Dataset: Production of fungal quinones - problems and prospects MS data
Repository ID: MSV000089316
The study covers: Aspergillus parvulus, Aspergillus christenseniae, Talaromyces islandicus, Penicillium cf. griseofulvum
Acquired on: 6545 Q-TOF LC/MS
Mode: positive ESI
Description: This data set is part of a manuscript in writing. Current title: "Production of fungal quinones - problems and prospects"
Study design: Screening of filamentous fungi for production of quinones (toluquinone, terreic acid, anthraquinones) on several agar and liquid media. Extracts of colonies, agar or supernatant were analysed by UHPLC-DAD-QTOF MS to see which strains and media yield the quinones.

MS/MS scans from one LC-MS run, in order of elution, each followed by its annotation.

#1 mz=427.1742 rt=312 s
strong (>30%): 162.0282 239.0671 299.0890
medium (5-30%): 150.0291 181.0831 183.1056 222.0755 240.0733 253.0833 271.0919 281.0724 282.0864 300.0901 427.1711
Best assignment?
Tentative: Asteltoxin C (C22H28O7, [M+Na]+), c1(C=CC=CC=CC2OC3OC(C)C(C)(O)C3(C)C2O)oc(=O)cc(OC)c1C, or a close isomer. Compound class: Organoheterocyclic compounds / Furofurans.
Peaks: 162.0282 C7H7NaO3+• | 239.0671 C13H12NaO3+ | 427.1711 precursor

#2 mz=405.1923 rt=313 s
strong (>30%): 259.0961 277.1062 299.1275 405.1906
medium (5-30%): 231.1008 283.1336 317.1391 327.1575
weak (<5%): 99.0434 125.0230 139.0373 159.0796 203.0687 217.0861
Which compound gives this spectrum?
Level 3: C22H28O7 | [M+H]+ | Asteltoxin C or isomer | COc1cc(=O)oc(C=CC=CC=CC2OC3OC(C)C(C)(O)C3(C)C2O)c1C. Compound class: Organoheterocyclic compounds / Furofurans.
Peaks: 139.0373 C7H7O3+ | 217.0861 C13H13O3+ | 231.1008 C14H15O3+ | 259.0961 C15H15O4+ | 277.1062 C15H17O5+ | 283.1336 C18H19O3+ | 299.1275 C18H19O4+ | 317.1391 C18H21O5+ | 327.1575 C20H23O4+ | 405.1906 precursor

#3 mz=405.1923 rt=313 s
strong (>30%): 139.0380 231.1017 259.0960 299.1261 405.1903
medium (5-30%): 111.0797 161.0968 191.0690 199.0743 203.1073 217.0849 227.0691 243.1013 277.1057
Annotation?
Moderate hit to Asteltoxin C, COc1cc(=O)oc(C=CC=CC=CC2OC3OC(C)C(C)(O)C3(C)C2O)c1C; C22H28O7 as [M+H]+. The formula is firmer than the structure. Compound class: Organoheterocyclic compounds / Furofurans.
Peaks: 111.0797 C7H11O+ | 139.0380 C7H7O3+ | 191.0690 C11H11O3+ | 199.0743 C13H11O2+ | 203.1073 C13H15O2+ | 217.0849 C13H13O3+ | 227.0691 C14H11O3+ | 231.1017 C14H15O3+ | 259.0960 C15H15O4+ | 277.1057 C15H17O5+ | 299.1261 C18H19O4+ | 405.1903 precursor

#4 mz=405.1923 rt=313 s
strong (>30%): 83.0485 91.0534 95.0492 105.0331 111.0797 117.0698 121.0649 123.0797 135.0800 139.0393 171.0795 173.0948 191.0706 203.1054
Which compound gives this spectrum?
Likely formula C22H28O7 ([M+H]+, ion C22H29O7+).
Peaks: 83.0485 C5H7O+ | 91.0534 C7H7+ | 95.0492 C6H7O+ | 105.0331 C7H5O+ | 111.0797 C7H11O+ | 117.0698 C9H9+ | 121.0649 C8H9O+ | 123.0797 C8H11O+ | 135.0800 C9H11O+ | 139.0393 C7H7O3+ | 171.0795 C12H11O+ | 173.0948 C12H13O+ | 191.0706 C11H11O3+ | 203.1054 C13H15O2+
Structure candidates for C22H28O7 [M+H]+, most likely first: 0.30 Asteltoxin C, COc1cc(=O)oc(C=CC=CC=CC2OC3OC(C)C(C)(O)C3(C)C2O)c1C | 0.19 COc1cc(=O)oc(C=CC=CC=CC2OC3(C)C(C)OC(C)(C2O)C3O)c1C | 0.51 other

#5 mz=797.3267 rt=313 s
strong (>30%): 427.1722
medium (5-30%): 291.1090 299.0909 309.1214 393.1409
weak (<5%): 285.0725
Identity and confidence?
Not annotated.

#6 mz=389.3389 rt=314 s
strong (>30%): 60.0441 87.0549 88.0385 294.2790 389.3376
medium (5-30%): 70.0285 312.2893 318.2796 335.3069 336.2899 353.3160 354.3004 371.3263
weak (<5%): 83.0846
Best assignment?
Ion formula C21H45N2O4+; adduct and structure open.
Peaks: 60.0441 C2H6NO+ | 70.0285 C3H4NO+ | 83.0846 C6H11+ | 87.0549 C3H7N2O+ | 88.0385 C3H6NO2+ | 294.2790 C19H36NO+ | 312.2893 C19H38NO2+ | 318.2796 C21H36NO+ | 335.3069 C21H39N2O+ | 336.2899 C21H38NO2+ | 353.3160 C21H41N2O2+ | 354.3004 C21H40NO3+ | 371.3263 C21H43N2O3+ | 389.3376 precursor

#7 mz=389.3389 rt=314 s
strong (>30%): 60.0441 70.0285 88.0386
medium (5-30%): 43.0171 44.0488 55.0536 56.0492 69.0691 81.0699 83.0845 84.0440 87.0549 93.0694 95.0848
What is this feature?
Likely formula C21H44N2O4 ([M+H]+, ion C21H45N2O4+).
Peaks: 43.0171 C2H3O+ | 44.0488 C2H6N+ | 55.0536 C4H7+ | 56.0492 C3H6N+ | 60.0441 C2H6NO+ | 69.0691 C5H9+ | 70.0285 C3H4NO+ | 81.0699 C6H9+ | 83.0845 C6H11+ | 84.0440 C4H6NO+ | 87.0549 C3H7N2O+ | 88.0386 C3H6NO2+ | 93.0694 C7H9+ | 95.0848 C7H11+

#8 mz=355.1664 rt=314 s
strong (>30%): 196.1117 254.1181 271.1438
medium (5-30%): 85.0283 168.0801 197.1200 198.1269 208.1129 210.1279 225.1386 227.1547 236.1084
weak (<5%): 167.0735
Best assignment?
Likely formula C20H22N2O4 ([M+H]+, ion C20H23N2O4+).
Peaks: 85.0283 C4H5O2+ | 168.0801 C12H10N+ | 196.1117 C14H14N+ | 198.1269 C14H16N+ | 208.1129 C15H14N+ | 210.1279 C15H16N+ | 225.1386 C15H17N2+ | 227.1547 C15H19N2+ | 254.1181 C16H16NO2+ | 271.1438 C16H19N2O2+

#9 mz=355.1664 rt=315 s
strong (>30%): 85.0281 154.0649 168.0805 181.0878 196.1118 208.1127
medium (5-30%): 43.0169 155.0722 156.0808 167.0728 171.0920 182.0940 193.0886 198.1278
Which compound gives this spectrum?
Likely formula C20H22N2O4 ([M+H]+, ion C20H23N2O4+).
Peaks: 43.0169 C2H3O+ | 85.0281 C4H5O2+ | 154.0649 C11H8N+ | 156.0808 C11H10N+ | 167.0728 C12H9N+• | 168.0805 C12H10N+ | 171.0920 C11H11N2+ | 181.0878 C13H11N+• | 193.0886 C14H11N+• | 196.1118 C14H14N+ | 198.1278 C14H16N+ | 208.1127 C15H14N+

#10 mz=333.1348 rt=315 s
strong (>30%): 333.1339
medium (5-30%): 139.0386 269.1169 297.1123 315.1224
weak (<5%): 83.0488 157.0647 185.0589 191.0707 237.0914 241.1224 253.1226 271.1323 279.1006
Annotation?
Tentative composition C18H21O6+.
Peaks: 83.0488 C5H7O+ | 139.0386 C7H7O3+ | 157.0647 C11H9O+ | 185.0589 C12H9O2+ | 191.0707 C11H11O3+ | 237.0914 C16H13O2+ | 241.1224 C16H17O2+ | 253.1226 C17H17O2+ | 269.1169 C17H17O3+ | 271.1323 C17H19O3+ | 279.1006 C18H15O3+ | 297.1123 C18H17O4+ | 315.1224 C18H19O5+ | 333.1339 precursor

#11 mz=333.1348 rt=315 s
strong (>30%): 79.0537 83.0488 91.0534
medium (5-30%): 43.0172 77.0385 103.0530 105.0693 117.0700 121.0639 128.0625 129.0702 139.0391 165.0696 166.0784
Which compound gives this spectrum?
Likely formula C18H20O6 ([M+H]+, ion C18H21O6+).
Peaks: 43.0172 C2H3O+ | 77.0385 C6H5+ | 79.0537 C6H7+ | 83.0488 C5H7O+ | 91.0534 C7H7+ | 103.0530 C8H7+ | 105.0693 C8H9+ | 117.0700 C9H9+ | 121.0639 C8H9O+ | 128.0625 C10H8+• | 129.0702 C10H9+ | 139.0391 C7H7O3+ | 165.0696 C13H9+

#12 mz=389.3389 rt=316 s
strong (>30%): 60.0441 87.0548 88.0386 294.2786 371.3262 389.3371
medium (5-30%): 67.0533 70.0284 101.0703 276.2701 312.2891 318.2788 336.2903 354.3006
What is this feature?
Ion formula C21H45N2O4+; adduct and structure open.
Peaks: 60.0441 C2H6NO+ | 67.0533 C5H7+ | 70.0284 C3H4NO+ | 87.0548 C3H7N2O+ | 88.0386 C3H6NO2+ | 101.0703 C4H9N2O+ | 294.2786 C19H36NO+ | 312.2891 C19H38NO2+ | 318.2788 C21H36NO+ | 336.2903 C21H38NO2+ | 354.3006 C21H40NO3+ | 371.3262 C21H43N2O3+ | 389.3371 precursor

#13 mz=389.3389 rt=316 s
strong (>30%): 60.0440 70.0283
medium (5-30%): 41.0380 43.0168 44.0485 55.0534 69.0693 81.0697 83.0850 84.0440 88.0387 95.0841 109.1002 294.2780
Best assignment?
Likely formula C21H44N2O4 ([M+H]+, ion C21H45N2O4+).
Peaks: 41.0380 C3H5+ | 43.0168 C2H3O+ | 44.0485 C2H6N+ | 55.0534 C4H7+ | 60.0440 C2H6NO+ | 69.0693 C5H9+ | 70.0283 C3H4NO+ | 81.0697 C6H9+ | 83.0850 C6H11+ | 84.0440 C4H6NO+ | 88.0387 C3H6NO2+ | 95.0841 C7H11+ | 109.1002 C8H13+ | 294.2780 C19H36NO+

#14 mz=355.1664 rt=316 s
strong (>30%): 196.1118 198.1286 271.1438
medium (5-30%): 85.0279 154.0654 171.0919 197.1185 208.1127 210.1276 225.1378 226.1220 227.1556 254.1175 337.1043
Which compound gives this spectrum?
Likely formula C20H22N2O4 ([M+H]+, ion C20H23N2O4+).
Peaks: 85.0279 C4H5O2+ | 154.0654 C11H8N+ | 171.0919 C11H11N2+ | 196.1118 C14H14N+ | 208.1127 C15H14N+ | 210.1276 C15H16N+ | 225.1378 C15H17N2+ | 226.1220 C15H16NO+ | 254.1175 C16H16NO2+ | 271.1438 C16H19N2O2+

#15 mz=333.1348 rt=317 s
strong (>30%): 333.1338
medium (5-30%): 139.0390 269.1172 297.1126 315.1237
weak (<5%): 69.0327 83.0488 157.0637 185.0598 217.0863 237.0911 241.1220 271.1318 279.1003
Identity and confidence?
Ion formula C18H21O6+; adduct and structure open.
Peaks: 69.0327 C4H5O+ | 83.0488 C5H7O+ | 139.0390 C7H7O3+ | 157.0637 C11H9O+ | 185.0598 C12H9O2+ | 217.0863 C13H13O3+ | 237.0911 C16H13O2+ | 241.1220 C16H17O2+ | 269.1172 C17H17O3+ | 271.1318 C17H19O3+ | 279.1003 C18H15O3+ | 297.1126 C18H17O4+ | 315.1237 C18H19O5+ | 333.1338 precursor

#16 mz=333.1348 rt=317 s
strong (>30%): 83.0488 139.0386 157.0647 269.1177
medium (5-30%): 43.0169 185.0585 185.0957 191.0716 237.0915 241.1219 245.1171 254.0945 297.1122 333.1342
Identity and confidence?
Likely formula C18H20O6 ([M+H]+, ion C18H21O6+).
Peaks: 43.0169 C2H3O+ | 83.0488 C5H7O+ | 139.0386 C7H7O3+ | 157.0647 C11H9O+ | 185.0585 C12H9O2+ | 185.0957 C13H13O+ | 237.0915 C16H13O2+ | 241.1219 C16H17O2+ | 245.1171 C15H17O3+ | 254.0945 C16H14O3+• | 269.1177 C17H17O3+ | 297.1122 C18H17O4+ | 333.1342 precursor

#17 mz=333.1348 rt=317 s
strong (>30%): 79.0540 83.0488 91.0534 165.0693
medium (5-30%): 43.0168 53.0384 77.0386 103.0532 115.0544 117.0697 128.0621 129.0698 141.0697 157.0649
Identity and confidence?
Likely formula C18H20O6 ([M+H]+, ion C18H21O6+).
Peaks: 43.0168 C2H3O+ | 53.0384 C4H5+ | 77.0386 C6H5+ | 79.0540 C6H7+ | 83.0488 C5H7O+ | 91.0534 C7H7+ | 103.0532 C8H7+ | 115.0544 C9H7+ | 117.0697 C9H9+ | 128.0621 C10H8+• | 129.0698 C10H9+ | 141.0697 C11H9+ | 157.0649 C11H9O+ | 165.0693 C13H9+

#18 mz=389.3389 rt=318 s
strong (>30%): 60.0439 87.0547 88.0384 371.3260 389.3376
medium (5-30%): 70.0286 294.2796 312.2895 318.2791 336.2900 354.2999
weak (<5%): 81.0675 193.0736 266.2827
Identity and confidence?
Likely formula C21H44N2O4 ([M+H]+, ion C21H45N2O4+).
Peaks: 60.0439 C2H6NO+ | 70.0286 C3H4NO+ | 87.0547 C3H7N2O+ | 88.0384 C3H6NO2+ | 266.2827 C18H36N+ | 294.2796 C19H36NO+ | 312.2895 C19H38NO2+ | 318.2791 C21H36NO+ | 336.2900 C21H38NO2+ | 354.2999 C21H40NO3+ | 371.3260 C21H43N2O3+ | 389.3376 precursor

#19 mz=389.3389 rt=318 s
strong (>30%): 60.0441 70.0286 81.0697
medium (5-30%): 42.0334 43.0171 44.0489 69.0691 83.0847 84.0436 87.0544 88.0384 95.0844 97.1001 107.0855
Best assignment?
Likely formula C21H44N2O4 ([M+H]+, ion C21H45N2O4+).
Peaks: 42.0334 C2H4N+ | 43.0171 C2H3O+ | 44.0489 C2H6N+ | 60.0441 C2H6NO+ | 69.0691 C5H9+ | 70.0286 C3H4NO+ | 81.0697 C6H9+ | 83.0847 C6H11+ | 84.0436 C4H6NO+ | 87.0544 C3H7N2O+ | 88.0384 C3H6NO2+ | 95.0844 C7H11+ | 97.1001 C7H13+ | 107.0855 C8H11+

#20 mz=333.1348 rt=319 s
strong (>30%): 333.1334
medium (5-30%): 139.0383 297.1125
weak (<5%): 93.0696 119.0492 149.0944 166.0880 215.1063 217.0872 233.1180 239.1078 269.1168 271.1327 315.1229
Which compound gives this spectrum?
Likely formula C18H20O6 ([M+H]+, ion C18H21O6+).
Peaks: 93.0696 C7H9+ | 119.0492 C8H7O+ | 139.0383 C7H7O3+ | 149.0944 C10H13O+ | 215.1063 C14H15O2+ | 233.1180 C14H17O3+ | 269.1168 C17H17O3+ | 271.1327 C17H19O3+ | 297.1125 C18H17O4+ | 315.1229 C18H19O5+ | 333.1334 precursor

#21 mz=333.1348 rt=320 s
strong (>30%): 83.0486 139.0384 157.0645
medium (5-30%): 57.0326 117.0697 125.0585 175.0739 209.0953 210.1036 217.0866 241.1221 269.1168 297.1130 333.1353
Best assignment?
Likely formula C18H20O6 ([M+H]+, ion C18H21O6+).
Peaks: 57.0326 C3H5O+ | 83.0486 C5H7O+ | 117.0697 C9H9+ | 125.0585 C7H9O2+ | 139.0384 C7H7O3+ | 157.0645 C11H9O+ | 175.0739 C11H11O2+ | 209.0953 C15H13O+ | 210.1036 C15H14O+• | 217.0866 C13H13O3+ | 241.1221 C16H17O2+ | 269.1168 C17H17O3+ | 297.1130 C18H17O4+ | 333.1353 precursor

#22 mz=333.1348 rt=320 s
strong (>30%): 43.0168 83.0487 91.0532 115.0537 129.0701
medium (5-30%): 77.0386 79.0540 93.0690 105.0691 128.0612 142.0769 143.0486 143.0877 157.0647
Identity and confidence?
Likely formula C18H20O6 ([M+H]+, ion C18H21O6+).
Peaks: 43.0168 C2H3O+ | 77.0386 C6H5+ | 79.0540 C6H7+ | 83.0487 C5H7O+ | 91.0532 C7H7+ | 93.0690 C7H9+ | 105.0691 C8H9+ | 115.0537 C9H7+ | 128.0612 C10H8+• | 129.0701 C10H9+ | 142.0769 C11H10+• | 143.0486 C10H7O+ | 157.0647 C11H9O+

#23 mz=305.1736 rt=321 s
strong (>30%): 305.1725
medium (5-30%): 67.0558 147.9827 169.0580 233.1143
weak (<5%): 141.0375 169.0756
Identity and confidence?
No confident match or formula.

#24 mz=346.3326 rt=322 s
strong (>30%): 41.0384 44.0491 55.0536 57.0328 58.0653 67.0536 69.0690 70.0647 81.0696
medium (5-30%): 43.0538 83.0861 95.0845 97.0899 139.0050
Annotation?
Likely formula C20H43NO3 ([M+H]+, ion C20H44NO3+).
Peaks: 41.0384 C3H5+ | 43.0538 C3H7+ | 44.0491 C2H6N+ | 55.0536 C4H7+ | 57.0328 C3H5O+ | 58.0653 C3H8N+ | 67.0536 C5H7+ | 69.0690 C5H9+ | 70.0647 C4H8N+ | 81.0696 C6H9+ | 83.0861 C6H11+ | 95.0845 C7H11+

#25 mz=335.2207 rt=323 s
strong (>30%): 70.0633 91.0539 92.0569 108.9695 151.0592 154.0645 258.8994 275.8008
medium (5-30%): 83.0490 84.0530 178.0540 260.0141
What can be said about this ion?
No annotation.

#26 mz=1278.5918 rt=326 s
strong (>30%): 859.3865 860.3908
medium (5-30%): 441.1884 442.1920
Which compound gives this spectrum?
No annotation.

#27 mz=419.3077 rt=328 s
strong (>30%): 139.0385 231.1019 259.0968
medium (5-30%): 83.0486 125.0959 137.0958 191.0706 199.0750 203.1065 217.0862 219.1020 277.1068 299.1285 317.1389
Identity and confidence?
Unknown.

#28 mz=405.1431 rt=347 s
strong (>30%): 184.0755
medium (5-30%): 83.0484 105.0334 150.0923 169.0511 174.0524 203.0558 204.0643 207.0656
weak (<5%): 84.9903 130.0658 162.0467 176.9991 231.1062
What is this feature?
No annotation.

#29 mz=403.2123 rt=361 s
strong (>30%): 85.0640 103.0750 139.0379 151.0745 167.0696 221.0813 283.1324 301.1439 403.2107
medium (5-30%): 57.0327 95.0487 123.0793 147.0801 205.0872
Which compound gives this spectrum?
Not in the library, but it fragments like 7-desmethylcitreoviridin (COc1cc(=O)oc(C=CC=CC=CC=CC2(C)OC(C)C(C)(O)C2O)c1C) offset by +14.0157 = +CH2. Likely C23H30O6, observed as [M+H]+. Most simply one more CH2 (methylated form or homolog), position undetermined. The scaffold is a hypothesis.
Peaks: 57.0327 C3H5O+ | 85.0640 C5H9O+ | 95.0487 C6H7O+ | 103.0750 C5H11O2+ | 123.0793 C8H11O+ | 139.0379 C7H7O3+ | 147.0801 C10H11O+ | 151.0745 C9H11O2+ | 167.0696 C9H11O3+ | 221.0813 C12H13O4+ | 283.1324 C18H19O3+ | 301.1439 C18H21O4+ | 403.2107 precursor

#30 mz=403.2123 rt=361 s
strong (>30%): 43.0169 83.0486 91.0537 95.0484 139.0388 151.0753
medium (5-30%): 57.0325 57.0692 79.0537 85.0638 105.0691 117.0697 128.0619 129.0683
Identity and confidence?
Likely formula C23H30O6 ([M+H]+, ion C23H31O6+).
Peaks: 43.0169 C2H3O+ | 57.0325 C3H5O+ | 57.0692 C4H9+ | 79.0537 C6H7+ | 83.0486 C5H7O+ | 85.0638 C5H9O+ | 91.0537 C7H7+ | 95.0484 C6H7O+ | 105.0691 C8H9+ | 117.0697 C9H9+ | 128.0619 C10H8+• | 129.0683 C10H9+ | 139.0388 C7H7O3+ | 151.0753 C9H11O2+
Structure candidates for C23H30O6 [M+H]+, most likely first: 0.15 Citreoviridin, COc1cc(=O)oc(C=CC=CC=CC(C)=CC2(C)OC(C)C(C)(O)C2O)c1C | 0.11 Citreoviridin 1b, COc1cc(C=CC=CC=CC(C)=CC2(C)OC(C)C(C)(O)C2O)oc(=O)c1C | 0.06 COc1cc(=O)oc(C2(C)OC2C(C)=CC(C)=CC2(C)OC(C)C3(C)OC23)c1C | 0.68 other
